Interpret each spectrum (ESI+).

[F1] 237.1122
131.049  100 <C9H7O+ loss of C4H10O3> / 205.086  81 <C12H13O3+ loss of CH4O> / 145.065  59 <C10H9O+ loss of C3H8O3> / 191.070  49 <C11H11O3+ loss of C2H6O> / 177.091  17 <C11H13O2+ loss of C2H4O2> / 205.123  11 / 173.060  10 <C11H9O2+ loss of C2H8O2> / 117.070  9 <C9H9+ loss of C4H8O4> /
177.128  9 / 237.112  8 <C13H17O4+ precursor> / 121.065  7 <C8H9O+ loss of C5H8O3> / 219.138  6 / 163.075  5 <C10H11O2+ loss of C3H6O2> / 163.112  5 <C11H15O+ loss of C2H2O3>
Call: Likely formula C13H16O4 ([M+H]+, ion C13H17O4+). Observed at 17.1 min.

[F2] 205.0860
131.049  100 <C9H7O+ loss of C3H6O2> / 145.065  49 <C10H9O+ loss of C2H4O2> / 87.044  35 <C4H7O2+ loss of C8H6O> / 205.086  22 <C12H13O3+ precursor> / 191.070  20 <C11H11O3+ loss of CH2> / 117.070  11 <C9H9+ loss of C3H4O3> / 145.101  8 / 121.065  7 <C8H9O+ loss of C4H4O2> /
173.060  5 <C11H9O2+ loss of CH4O> / 149.024  5 <C8H5O3+ loss of C4H8> / 191.117  5 / 83.086  5 / 159.117  4 / 187.112  4
Call: The ion is C12H13O3+. Co-elutes with F1, which gives this ion as a fragment: possibly formed in the source. Observed at 17.1 min.

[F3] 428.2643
165.091  100 <C10H13O2+> / 197.117  80 <C11H17O3+> / 157.086  21 <C8H13O3+> / 214.144  21 <C11H20NO3+> / 215.128  20 <C11H19O4+> / 109.065  17 <C7H9O+> / 83.049  17 <C5H7O+> / 95.049  16 <C6H7O+> /
392.244  15 <C22H34NO5+ loss of 2 H2O> / 317.211  14 <C20H29O3+ loss of C2H9NO4> / 123.081  12 <C8H11O+> / 254.176  11 <C14H24NO3+ loss of C8H14O4> / 221.118  11 <C13H17O3+> / 140.107  11 <C8H14NO+>
Call: Likely formula C22H37NO7 ([M+H]+, ion C22H38NO7+). Observed at 17.1 min.

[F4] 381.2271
363.217  100 <C21H31O5+ loss of H2O> / 335.222  59 <C20H31O4+ loss of CH2O2> / 317.211  47 <C20H29O3+ loss of CH2O2 + H2O> / 285.185  23 <C19H25O2+ loss of C2H8O4> / 333.206  20 <C20H29O4+ loss of CH4O2> / 303.196  19 <C19H27O3+ loss of C2H6O3> / 129.091  10 <C7H13O2+> / 303.160  8 <C18H23O4+ loss of C3H10O2> /
331.154  8 / 189.127  7 <C13H17O+ loss of C8H16O5> / 345.206  7 <C21H29O4+ loss of 2 H2O> / 215.107  7 / 349.165  7 / 133.065  7 <C9H9O+>
Call: The ion is C21H33O6+. Observed at 17.2 min.

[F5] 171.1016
83.086  100 <C6H11+ loss of C3H4O3> / 69.070  61 <C5H9+ loss of C4H6O3> / 111.081  38 <C7H11O+ loss of C2H4O2> / 139.112  31 / 55.055  30 <C4H7+ loss of C5H8O3> / 97.101  28 <C7H13+ loss of C2H2O3> / 111.117  21 / 93.070  19 <C7H9+ loss of C2H6O3> /
125.096  18 <C8H13O+ loss of CH2O2> / 95.086  13 <C7H11+ loss of C2H4O3> / 97.065  13 <C6H9O+ loss of C3H6O2> / 153.127  13 / 153.091  12 / 81.070  12 <C6H9+ loss of C3H6O3>
Call: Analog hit: FA 13:1;O2 | [M+H-H2O]+ | delta -56.0626 | -C4H8. That gives C9H15O3+. The link is tentative. Observed at 17.2 min.

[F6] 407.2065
347.186  100 <C20H27O5+ loss of C2H4O2> / 343.154  40 <C20H23O5+ loss of C2H8O2> / 223.097  28 <C12H15O4+ loss of C10H16O3> / 375.181  28 <C21H27O6+ loss of CH4O> / 407.206  25 <C22H31O7+ precursor> / 315.159  22 <C19H23O4+ loss of C3H8O3> / 329.175  19 <C20H25O4+ loss of C2H6O3> / 269.154  19 <C18H21O2+ loss of C4H10O5> /
297.149  18 <C19H21O3+ loss of C3H10O4> / 301.180  17 <C19H25O3+ loss of C3H6O4> / 329.138  17 <C19H21O5+ loss of C3H10O2> / 393.191  15 <C21H29O7+ loss of CH2> / 357.169  14 <C21H25O5+ loss of CH6O2> / 347.150  13 <C19H23O6+ loss of C3H8O>
Call: Likely formula C22H30O7 ([M+H]+, ion C22H31O7+). Observed at 17.2 min.

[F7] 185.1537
135.117  100 <C10H15+ loss of CH6O2> / 153.128  83 <C10H17O+ loss of CH4O> / 69.070  62 <C5H9+ loss of C6H12O2> / 107.086  43 <C8H11+ loss of C3H10O2> / 97.065  34 <C6H9O+ loss of C5H12O> / 83.086  26 <C6H11+ loss of C5H10O2> / 93.070  25 <C7H9+ loss of C4H12O2> / 95.086  24 <C7H11+ loss of C4H10O2> /
185.154  21 <C11H21O2+ precursor> / 111.117  18 <C8H15+ loss of C3H6O2> / 109.101  16 <C8H13+ loss of C3H8O2> / 153.091  16 / 125.096  16 <C8H13O+ loss of C3H8O> / 111.080  16 <C7H11O+ loss of C4H10O>
Call: Likely formula C11H20O2 ([M+H]+, ion C11H21O2+). Observed at 17.2 min.

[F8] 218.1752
187.133  100 <C10H19O3+ loss of CH5N> / 123.117  33 <C9H15+ loss of C2H9NO3> / 133.101  13 <C10H13+ loss of CH11NO3> / 201.149  11 <C11H21O3+ loss of NH3> / 169.122  7 <C10H17O2+ loss of CH7NO> / 151.112  6 <C10H15O+ loss of CH9NO2> / 81.070  5 <C6H9+ loss of C5H15NO3>
Call: The ion is C11H24NO3+. Observed at 17.2 min.

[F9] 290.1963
163.112  100 <C11H15O+ loss of C3H13NO4> / 241.144  93 <C13H21O4+ loss of CH7NO> / 195.138  84 <C12H19O2+ loss of C2H9NO3> / 209.117  64 <C12H17O3+ loss of C2H11NO2> / 125.060  28 <C7H9O2+ loss of C7H19NO3> / 191.107  23 <C12H15O2+ loss of C2H13NO3> / 111.044  21 <C6H7O2+ loss of C8H21NO3> / 273.170  15 <C14H25O5+ loss of NH3> /
135.117  14 <C10H15+ loss of C4H13NO5> / 145.101  12 <C11H13+ loss of C3H15NO5> / 121.101  10 <C9H13+ loss of C5H15NO5> / 223.133  9 <C13H19O3+ loss of CH9NO2> / 85.065  8 <C5H9O+> / 181.122  6 <C11H17O2+ loss of C3H11NO3>
Call: The ion is C14H28NO5+. Observed at 17.2 min.

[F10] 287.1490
195.102  100 <C11H15O3+ loss of C3H8O3> / 115.039  70 <C5H7O3+ loss of C9H16O3> / 223.097  51 <C12H15O4+ loss of C2H8O2> / 255.123  35 <C13H19O5+ loss of CH4O> / 227.128  23 <C12H19O4+ loss of C2H4O2> / 167.107  23 <C10H15O2+ loss of C4H8O4> / 227.107  16 / 199.133  14 <C11H19O3+ loss of C3H4O3> /
209.154  14 <C13H21O2+ loss of CH2O4> / 111.117  13 <C8H15+ loss of C6H8O6> / 135.081  12 <C9H11O+ loss of C5H12O5> / 163.076  11 / 177.091  11 <C11H13O2+ loss of C3H10O4> / 149.096  8 <C10H13O+ loss of C4H10O5>
Call: Likely formula C14H22O6 ([M+H]+, ion C14H23O6+). Observed at 17.2 min.

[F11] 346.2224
247.133  100 <C15H19O3+ loss of C2H13NO3> / 279.159  97 <C16H23O4+ loss of CH9NO2> / 201.128  89 <C14H17O+ loss of C3H15NO5> / 219.138  79 <C14H19O2+ loss of C3H13NO4> / 229.123  43 <C15H17O2+ loss of C2H15NO4> / 115.039  41 <C5H7O3+> / 265.144  31 <C15H21O4+ loss of C2H11NO2> / 297.170  24 <C16H25O5+ loss of CH7NO> /
233.154  22 <C15H21O2+ loss of C2H11NO4> / 183.117  17 <C14H15+ loss of C3H17NO6> / 297.133  16 / 261.149  15 <C16H21O3+ loss of CH11NO3> / 237.112  15 / 205.086  15
Call: Likely formula C17H28O6 ([M+NH4]+, ion C17H32NO6+). Observed at 17.2 min.

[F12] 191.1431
145.101  100 <C11H13+ loss of C2H6O> / 173.096  69 / 191.143  63 <C13H19O+ precursor> / 131.086  54 <C10H11+ loss of C3H8O> / 147.117  53 <C11H15+ loss of C2H4O> / 133.101  44 <C10H13+ loss of C3H6O> / 163.112  41 <C11H15O+ loss of C2H4> / 173.133  20 <C13H17+ loss of H2O> /
135.081  19 <C9H11O+ loss of C4H8> / 149.096  16 <C10H13O+ loss of C3H6> / 105.070  13 <C8H9+ loss of C5H10O> / 149.133  11 <C11H17+ loss of C2H2O> / 117.070  9 <C9H9+ loss of C4H10O> / 119.086  9 <C9H11+ loss of C4H8O>
Call: The ion is C13H19O+. Observed at 17.2 min.

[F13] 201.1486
123.117  100 <C9H15+ loss of C2H6O3> / 187.133  79 <C10H19O3+ loss of CH2> / 133.101  37 <C10H13+ loss of CH8O3> / 81.070  22 <C6H9+ loss of C5H12O3> / 83.086  14 <C6H11+ loss of C5H10O3> / 151.112  12 <C10H15O+ loss of CH6O2> / 93.070  11 <C7H9+ loss of C4H12O3> / 169.122  9 <C10H17O2+ loss of CH4O> /
141.128  7 <C9H17O+ loss of C2H4O2> / 111.080  6 <C7H11O+ loss of C4H10O2> / 109.101  5 <C8H13+ loss of C3H8O3> / 67.054  4 <C5H7+ loss of C6H14O3>
Call: The ion is C11H21O3+. Observed at 17.3 min.

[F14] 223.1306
223.131  100 <C11H20NaO3+ precursor> / 163.112  71 <C11H15O+ loss of H5NaO2> / 149.024  67 / 191.107  50 / 135.117  31 <C10H15+ loss of CH5NaO3> / 145.101  29 <C11H13+ loss of H7NaO3> / 121.101  26 <C9H13+ loss of C2H7NaO3> / 107.086  23 <C8H11+ loss of C3H9NaO3> /
135.081  21 <C9H11O+ loss of C2H9NaO2> / 177.055  20 / 107.049  19 <C7H7O+ loss of C4H13NaO2> / 149.096  17 <C10H13O+ loss of CH7NaO2> / 195.102  14 / 173.096  13
Call: Likely formula C11H20O3 ([M+Na]+, ion C11H20NaO3+). Another ion of the same compound would help confirm this. Observed at 17.3 min.

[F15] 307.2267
275.201  100 <C18H27O2+ loss of CH4O> / 307.226  29 <C19H31O3+ precursor> / 247.133  23 / 159.117  21 <C12H15+ loss of C7H16O3> / 119.086  20 <C9H11+ loss of C10H20O3> / 275.128  20 / 147.117  19 <C11H15+ loss of C8H16O3> / 187.112  19 /
133.101  19 <C10H13+ loss of C9H18O3> / 107.086  18 <C8H11+> / 215.107  18 / 205.159  18 <C14H21O+ loss of C5H10O2> / 229.122  18 / 81.070  17 <C6H9+>
Call: The ion is C19H31O3+. Observed at 17.3 min.

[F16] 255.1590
163.112  100 <C11H15O+ loss of C3H8O3> / 191.107  83 <C12H15O2+ loss of C2H8O2> / 173.096  82 <C12H13O+ loss of C2H10O3> / 107.049  82 <C7H7O+ loss of C7H16O3> / 145.101  60 <C11H13+ loss of C3H10O4> / 121.101  44 <C9H13+ loss of C5H10O4> / 135.117  41 <C10H15+ loss of C4H8O4> / 255.158  38 <C14H23O4+ precursor> /
195.102  38 <C11H15O3+ loss of C3H8O> / 195.138  31 <C12H19O2+ loss of C2H4O2> / 97.065  29 <C6H9O+ loss of C8H14O3> / 205.123  26 <C13H17O2+ loss of CH6O2> / 223.133  26 <C13H19O3+ loss of CH4O> / 223.096  19
Call: The ion is C14H23O4+. Observed at 17.3 min.

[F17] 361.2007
361.201  100 <C21H29O5+ precursor> / 301.144  71 <C18H21O4+ loss of C3H8O> / 329.174  62 <C20H25O4+ loss of CH4O> / 283.133  57 <C18H19O3+ loss of C3H10O2> / 269.154  54 <C18H21O2+ loss of C3H8O3> / 343.190  53 <C21H27O4+ loss of H2O> / 201.128  49 <C14H17O+ loss of C7H12O4> / 287.165  46 <C18H23O3+ loss of C3H6O2> /
283.170  45 <C19H23O2+ loss of C2H6O3> / 329.138  44 / 343.154  43 / 229.123  43 <C15H17O2+ loss of C6H12O3> / 311.164  41 <C20H23O3+ loss of CH6O2> / 315.160  41 <C19H23O4+ loss of C2H6O>
Call: The ion is C21H29O5+. Observed at 17.3 min.

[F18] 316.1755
267.123  100 <C14H19O5+ loss of CH7NO> / 205.123  72 <C13H17O2+ loss of C2H9NO4> / 299.149  59 <C15H23O6+ loss of NH3> / 221.118  58 <C13H17O3+ loss of C2H9NO3> / 249.113  53 <C14H17O4+ loss of CH9NO2> / 225.112  52 <C12H17O4+ loss of C3H9NO2> / 165.091  45 <C10H13O2+ loss of C5H13NO4> / 285.134  43 <C14H21O6+ loss of CH5N> /
189.091  31 <C12H13O2+ loss of C3H13NO4> / 235.097  28 <C13H15O4+ loss of C2H11NO2> / 223.133  23 <C13H19O3+ loss of C2H7NO3> / 207.102  16 <C12H15O3+ loss of C3H11NO3> / 149.096  13 <C10H13O+ loss of C5H13NO5> / 191.107  13 <C12H15O2+ loss of C3H11NO4>
Call: Likely formula C15H22O6 ([M+NH4]+, ion C15H26NO6+). Observed at 17.3 min.

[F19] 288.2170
175.148  100 <C13H19+ loss of C2H11NO4> / 239.164  51 <C14H23O3+ loss of CH7NO> / 161.081  30 <C7H13O4+ loss of C8H17N> / 95.086  23 <C7H11+ loss of C8H19NO4> / 221.154  21 <C14H21O2+ loss of CH9NO2> / 143.070  19 <C7H11O3+ loss of C8H19NO> / 135.117  19 <C10H15+ loss of C5H15NO4> / 193.159  16 <C13H21O+ loss of C2H9NO3> /
177.164  14 <C13H21+ loss of C2H9NO4> / 175.097  14 <C8H15O4+ loss of C7H15N> / 253.180  14 <C15H25O3+ loss of H2O + NH3> / 239.128  13 / 271.191  10 <C15H27O4+ loss of NH3> / 119.086  10 <C9H11+ loss of C6H19NO4>
Call: The ion is C15H30NO4+. Observed at 17.3 min.

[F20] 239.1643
207.138  100 <C13H19O2+ loss of CH4O> / 239.164  52 <C14H23O3+ precursor> / 135.117  52 <C10H15+ loss of C4H8O3> / 95.049  46 <C6H7O+ loss of C8H16O2> / 175.148  44 <C13H19+ loss of CH2O2 + H2O> / 207.102  38 / 179.107  38 <C11H15O2+ loss of C3H8O> / 119.086  31 <C9H11+ loss of C5H12O3> /
133.101  26 <C10H13+ loss of C4H10O3> / 95.086  26 <C7H11+ loss of C7H12O3> / 137.060  24 <C8H9O2+ loss of C6H14O> / 193.159  23 <C13H21O+ loss of CH2O2> / 161.096  22 <C11H13O+ loss of C3H10O2> / 221.154  21 <C14H21O2+ loss of H2O>
Call: The ion is C14H23O3+. Observed at 17.4 min.

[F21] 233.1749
171.138  100 <C10H19O2+ loss of C2H6O2> / 57.070  76 <C4H9+ loss of C8H16O4> / 173.096  26 / 173.133  17 / 145.101  16 <C11H13+ loss of CH12O4> / 201.091  16 / 159.117  16 / 99.117  14 <C7H15+ loss of C5H10O4> /
215.107  13 / 215.144  12 / 187.113  10 / 159.081  10 / 205.123  9 / 95.086  7 <C7H11+ loss of C5H14O4>
Call: Likely formula C12H24O4 ([M+H]+, ion C12H25O4+). Observed at 17.4 min.

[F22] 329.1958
247.133  100 <C15H19O3+ loss of C2H10O3> / 279.159  95 <C16H23O4+ loss of CH6O2> / 201.128  61 <C14H17O+ loss of C3H12O5> / 219.138  51 <C14H19O2+ loss of C3H10O4> / 173.133  28 <C13H17+ loss of C4H12O6> / 163.075  27 <C10H11O2+ loss of C7H18O4> / 265.144  26 <C15H21O4+ loss of C2H8O2> / 251.164  23 <C15H23O3+ loss of C2H6O3> /
98.984  21 / 229.122  20 <C15H17O2+ loss of C2H12O4> / 183.117  17 <C14H15+ loss of C3H14O6> / 157.123  13 <C9H17O2+ loss of C8H12O4> / 135.081  10 <C9H11O+ loss of C8H18O5> / 177.091  10 <C11H13O2+ loss of C6H16O4>
Call: Likely formula C17H28O6 ([M+H]+, ion C17H29O6+). Observed at 17.4 min.

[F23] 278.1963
187.133  100 <C10H19O3+ loss of C3H9NO2> / 197.117  59 <C11H17O3+ loss of C2H11NO2> / 229.144  30 <C12H21O4+ loss of CH7NO> / 172.141  27 / 133.101  15 <C10H13+ loss of C3H15NO5> / 201.149  15 <C11H21O3+ loss of C2H7NO2> / 169.123  14 <C10H17O2+ loss of C3H11NO3> / 151.112  14 <C10H15O+ loss of C3H13NO4> /
261.170  13 <C13H25O5+ loss of NH3> / 171.138  10 <C10H19O2+ loss of C3H9NO3> / 143.107  10 <C8H15O2+ loss of C5H13NO3> / 179.107  9 <C11H15O2+ loss of C2H13NO3> / 246.113  8 / 123.117  7 <C9H15+ loss of C4H13NO5>
Call: Likely formula C13H24O5 ([M+NH4]+, ion C13H28NO5+). Observed at 17.4 min.

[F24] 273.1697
163.112  100 <C11H15O+ loss of C3H10O4> / 195.138  54 <C12H19O2+ loss of C2H6O3> / 191.107  52 <C12H15O2+ loss of C2H10O3> / 209.117  51 <C12H17O3+ loss of C2H8O2> / 241.144  38 <C13H21O4+ loss of CH4O> / 145.101  35 <C11H13+ loss of C3H12O5> / 135.117  32 <C10H15+ loss of C4H10O5> / 173.096  23 <C12H13O+ loss of C2H12O4> /
121.101  23 <C9H13+ loss of C5H12O5> / 125.060  22 <C7H9O2+ loss of C7H16O3> / 111.044  18 <C6H7O2+ loss of C8H18O3> / 213.092  18 / 223.169  17 / 223.133  16 <C13H19O3+ loss of CH6O2>
Call: Likely formula C14H24O5 ([M+H]+, ion C14H25O5+). Observed at 17.4 min.

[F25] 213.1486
95.086  100 <C7H11+ loss of C5H10O3> / 195.138  61 <C12H19O2+ loss of H2O> / 135.117  57 <C10H15+ loss of C2H6O3> / 153.128  52 <C10H17O+ loss of C2H4O2> / 181.122  50 <C11H17O2+ loss of CH4O> / 199.133  37 / 139.112  35 <C9H15O+ loss of C3H6O2> / 121.101  33 <C9H13+ loss of C3H8O3> /
153.091  23 <C9H13O2+ loss of C3H8O> / 213.149  22 <C12H21O3+ precursor> / 107.086  20 <C8H11+ loss of C4H10O3> / 109.101  19 <C8H13+ loss of C4H8O3> / 163.112  18 <C11H15O+ loss of CH6O2> / 93.070  17 <C7H9+ loss of C5H12O3>
Call: Level 3: related to the [M+H]+ ion of Methyl jasmonate, CCC=CCC1C(=O)CCC1CC(=O)OC, with -C (-12.0000 Da). Formula C12H20O3, [M+H]+. The scaffold is a hypothesis. Observed at 17.4 min.

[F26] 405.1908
405.190  100 <C22H29O7+ precursor> / 373.165  58 <C21H25O6+ loss of CH4O> / 327.159  46 <C20H23O4+ loss of C2H6O3> / 387.180  43 <C22H27O6+ loss of H2O> / 313.144  42 <C19H21O4+ loss of C3H8O3> / 267.139  39 <C18H19O2+ loss of C4H10O5> / 345.170  39 <C20H25O5+ loss of C2H4O2> / 225.128  32 <C16H17O+ loss of C6H12O6> /
355.155  29 <C21H23O5+ loss of CH6O2> / 299.164  26 <C19H23O3+ loss of C3H6O4> / 331.154  26 <C19H23O5+ loss of C3H6O2> / 285.148  25 <C18H21O3+ loss of C4H8O4> / 295.133  25 <C19H19O3+ loss of C3H10O4> / 271.133  25 <C17H19O3+ loss of C5H10O4>
Call: Likely formula C22H28O7 ([M+H]+, ion C22H29O7+). Observed at 17.5 min.

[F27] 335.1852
335.184  100 <C19H27O5+ precursor> / 303.159  62 <C18H23O4+ loss of CH4O> / 257.154  47 <C17H21O2+ loss of C2H6O3> / 317.175  46 <C19H25O4+ loss of H2O> / 275.164  46 <C17H23O3+ loss of C2H4O2> / 257.118  38 <C16H17O3+ loss of C3H10O2> / 215.107  37 <C14H15O2+ loss of C5H12O3> / 229.123  36 <C15H17O2+ loss of C4H10O3> /
275.127  35 <C16H19O4+ loss of C3H8O> / 303.122  35 / 243.138  34 <C16H19O2+ loss of C3H8O3> / 243.102  30 / 285.149  29 <C18H21O3+ loss of CH6O2> / 201.091  27 <C13H13O2+ loss of C6H14O3>
Call: The ion is C19H27O5+. Observed at 17.5 min.

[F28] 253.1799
235.169  100 <C15H23O2+ loss of H2O> / 175.148  38 <C13H19+ loss of C2H6O3> / 253.180  36 <C15H25O3+ precursor> / 189.164  28 <C14H21+ loss of CH2O2 + H2O> / 193.123  28 <C12H17O2+ loss of C3H8O> / 221.117  28 / 217.159  24 <C15H21O+ loss of 2 H2O> / 133.101  22 <C10H13+ loss of C5H12O3> /
175.112  22 <C12H15O+ loss of C3H10O2> / 73.065  20 <C4H9O+ loss of C11H16O2> / 147.117  20 <C11H15+ loss of C4H10O3> / 179.107  18 <C11H15O2+ loss of C4H10O> / 119.086  15 <C9H11+ loss of C6H14O3> / 235.133  15
Call: Likely formula C15H24O3 ([M+H]+, ion C15H25O3+). Observed at 17.5 min.

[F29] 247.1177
101.023  100 <C4H5O3+ loss of C7H14O3> / 187.112  25 / 229.122  17 / 197.117  15 / 69.070  14 <C5H9+ loss of C6H10O6> / 187.076  14 / 173.096  13 / 159.117  13 /
137.096  13 <C9H13O+ loss of C2H6O5> / 215.107  12 / 119.034  11 <C4H7O4+ loss of C7H12O2> / 149.096  10 <C10H13O+ loss of CH6O5> / 95.086  10 <C7H11+ loss of C4H8O6> / 109.101  10 <C8H13+ loss of C3H6O6>
Call: Likely formula C11H18O6 ([M+H]+, ion C11H19O6+). Observed at 17.5 min.

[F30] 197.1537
147.117  100 <C11H15+ loss of CH6O2> / 81.070  72 <C6H9+ loss of C6H12O2> / 165.128  49 <C11H17O+ loss of CH4O> / 123.117  46 <C9H15+ loss of C3H6O2> / 121.101  33 <C9H13+ loss of C3H8O2> / 119.086  26 <C9H11+ loss of C3H10O2> / 105.070  25 <C8H9+ loss of C4H12O2> / 95.086  22 <C7H11+ loss of C5H10O2> /
67.054  20 <C5H7+ loss of C7H14O2> / 107.086  16 <C8H11+ loss of C4H10O2> / 97.065  16 <C6H9O+ loss of C6H12O> / 123.081  14 <C8H11O+ loss of C4H10O> / 137.133  13 <C10H17+ loss of C2H4O2> / 109.065  12 <C7H9O+ loss of C5H12O>
Call: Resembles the [M+H]+ spectrum of FA 12:2;O2 (m/z 229.1434); the precursor differs by -O2. That gives C12H20O2 ([M+H]+). Reads as two oxygens fewer. Observed at 17.5 min.

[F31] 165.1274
165.128  100 <C11H17O+ precursor> / 147.117  67 <C11H15+ loss of H2O> / 81.070  35 <C6H9+ loss of C5H8O> / 121.101  26 <C9H13+ loss of C2H4O> / 119.086  22 <C9H11+ loss of C2H6O> / 105.070  21 <C8H9+ loss of C3H8O> / 93.070  11 <C7H9+ loss of C4H8O> / 107.086  11 <C8H11+ loss of C3H6O> /
95.086  10 <C7H11+ loss of C4H6O> / 91.054  9 <C7H7+ loss of C4H10O> / 123.117  7 <C9H15+ loss of C2H2O> / 79.054  7 <C6H7+ loss of C5H10O> / 67.054  7 <C5H7+ loss of C6H10O> / 109.065  6 <C7H9O+ loss of C4H8>
Call: The ion is C11H17O+. Class: Organooxygen compounds. May be an in-source fragment of F30. Observed at 17.5 min.

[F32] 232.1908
165.128  100 <C11H17O+ loss of CH9NO2> / 147.117  95 <C11H15+ loss of CH11NO3> / 123.117  32 <C9H15+ loss of C3H11NO3> / 81.070  28 <C6H9+ loss of C6H17NO3> / 151.076  25 / 197.154  25 <C12H21O2+ loss of H2O + NH3> / 183.102  25 / 121.101  17 <C9H13+ loss of C3H13NO3> /
155.107  15 <C9H15O2+ loss of C3H11NO> / 95.086  15 <C7H11+ loss of C5H15NO3> / 105.070  13 <C8H9+ loss of C4H17NO3> / 123.081  13 <C8H11O+ loss of C4H15NO2> / 119.086  12 <C9H11+ loss of C3H15NO3> / 107.086  9 <C8H11+ loss of C4H15NO3>
Call: Likely formula C12H22O3 ([M+NH4]+, ion C12H26NO3+). Observed at 17.5 min.

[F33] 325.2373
275.201  100 <C18H27O2+ loss of CH6O2> / 289.216  48 <C19H29O2+ loss of 2 H2O> / 147.117  31 <C11H15+ loss of C8H18O4> / 145.101  29 <C11H13+ loss of C8H20O4> / 293.138  29 / 133.101  29 <C10H13+ loss of C9H20O4> / 159.117  28 <C12H15+ loss of C7H18O4> / 247.133  26 /
121.101  24 <C9H13+> / 233.118  23 / 163.112  23 <C11H15O+ loss of C8H18O3> / 107.086  22 <C8H11+> / 125.096  21 <C8H13O+> / 257.190  20 <C18H25O+ loss of CH8O3>
Call: The ion is C19H33O4+. Observed at 17.5 min.

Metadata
Source given for the study: environmental samples
Material: algae extract 45% in marine DOM
Extract: PPL solid-phase extraction
Method: laboratory 24
Project: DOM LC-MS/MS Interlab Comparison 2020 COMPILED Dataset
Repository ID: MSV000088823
